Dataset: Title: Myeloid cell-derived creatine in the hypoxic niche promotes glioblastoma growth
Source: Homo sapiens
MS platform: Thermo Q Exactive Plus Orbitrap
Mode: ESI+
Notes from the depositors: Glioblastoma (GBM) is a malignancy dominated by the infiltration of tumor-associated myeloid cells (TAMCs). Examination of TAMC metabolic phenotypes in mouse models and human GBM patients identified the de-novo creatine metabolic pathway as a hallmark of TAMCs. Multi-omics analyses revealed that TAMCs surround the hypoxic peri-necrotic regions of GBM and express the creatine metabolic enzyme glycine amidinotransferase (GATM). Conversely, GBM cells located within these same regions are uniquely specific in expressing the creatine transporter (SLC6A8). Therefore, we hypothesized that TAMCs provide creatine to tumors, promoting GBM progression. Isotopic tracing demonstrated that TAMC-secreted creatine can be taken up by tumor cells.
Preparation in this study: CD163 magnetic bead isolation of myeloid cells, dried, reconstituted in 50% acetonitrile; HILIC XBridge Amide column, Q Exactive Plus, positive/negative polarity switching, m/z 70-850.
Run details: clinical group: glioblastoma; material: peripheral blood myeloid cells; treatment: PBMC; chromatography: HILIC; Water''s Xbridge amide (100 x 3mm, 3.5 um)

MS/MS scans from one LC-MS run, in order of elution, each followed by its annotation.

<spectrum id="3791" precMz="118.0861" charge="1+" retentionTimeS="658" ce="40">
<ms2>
<peak mz="55.055" intensity="81" ann="C4H7+ loss of CH5NO2"/>
<peak mz="72.081" intensity="999" ann="C4H10N+ loss of CH2O2"/>
<peak mz="118.086" intensity="22" ann="precursor"/>
</ms2>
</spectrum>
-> Ion formula C5H12NO2+; adduct and structure open. Class: Carboxylic acids and derivatives. Confidence 1.00.

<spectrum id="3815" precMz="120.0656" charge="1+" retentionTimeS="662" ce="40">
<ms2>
<peak mz="53.021" intensity="69"/>
<peak mz="56.047" intensity="77"/>
<peak mz="56.050" intensity="358" ann="C3H6N+ loss of CH2O2 + H2O"/>
<peak mz="56.052" intensity="65"/>
<peak mz="74.060" intensity="999" ann="C3H8NO+ loss of CH2O2"/>
<peak mz="78.956" intensity="130"/>
<peak mz="93.909" intensity="76"/>
<peak mz="102.055" intensity="241" ann="C4H8NO2+ loss of H2O"/>
</ms2>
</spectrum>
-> Likely formula C4H9NO3 ([M+H]+, ion C4H10NO3+). Class: Carboxylic acids and derivatives. Confidence 0.98.
Chance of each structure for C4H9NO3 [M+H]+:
threonine, CC(O)C(N)C(=O)O: 30%
O=C(O)CNCCO: 21%
Homoserine, NC(CCO)C(=O)O: 13%
N-Methylserine, CNC(CO)C(=O)O: 5%
other: 31%

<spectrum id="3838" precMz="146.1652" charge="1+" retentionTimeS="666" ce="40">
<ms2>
<peak mz="58.065" intensity="57" ann="C3H8N+ loss of C4H12N2"/>
<peak mz="72.081" intensity="999" ann="C4H10N+ from *CCCCN"/>
<peak mz="75.092" intensity="50" ann="C3H11N2+ loss of C4H9N"/>
<peak mz="84.081" intensity="30"/>
<peak mz="104.992" intensity="83"/>
<peak mz="112.112" intensity="255"/>
<peak mz="129.138" intensity="129" ann="C7H17N2+ loss of NH3"/>
<peak mz="146.165" intensity="59" ann="precursor"/>
</ms2>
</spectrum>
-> [M+H]+, C7H19N3, NCCCCNCCCN, spermidine [level 2] Regioisomers cannot be ruled out by MS2.

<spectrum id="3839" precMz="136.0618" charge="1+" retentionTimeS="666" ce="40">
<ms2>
<peak mz="91.054" intensity="9"/>
<peak mz="94.040" intensity="9" ann="C4H4N3+ loss of CH2N2"/>
<peak mz="119.035" intensity="13" ann="C5H3N4+ loss of NH3"/>
<peak mz="136.062" intensity="999" ann="precursor"/>
</ms2>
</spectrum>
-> Ion formula C5H6N5+; adduct and structure open. Confidence 1.00.

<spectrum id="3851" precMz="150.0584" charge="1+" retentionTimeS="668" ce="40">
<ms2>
<peak mz="56.050" intensity="959" ann="C3H6N+ loss of C2H6O2S"/>
<peak mz="61.011" intensity="384" ann="C2H5S+ loss of C3H7NO2"/>
<peak mz="62.982" intensity="324"/>
<peak mz="102.055" intensity="403" ann="C4H8NO2+ loss of CH4S"/>
<peak mz="104.053" intensity="999" ann="C4H10NS+ loss of CH2O2"/>
<peak mz="133.032" intensity="561" ann="C5H9O2S+ loss of NH3"/>
<peak mz="150.056" intensity="354"/>
</ms2>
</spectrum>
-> [M+H]+ of Methionine (C5H11NO2S); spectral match. CSCCC(N)C(=O)O
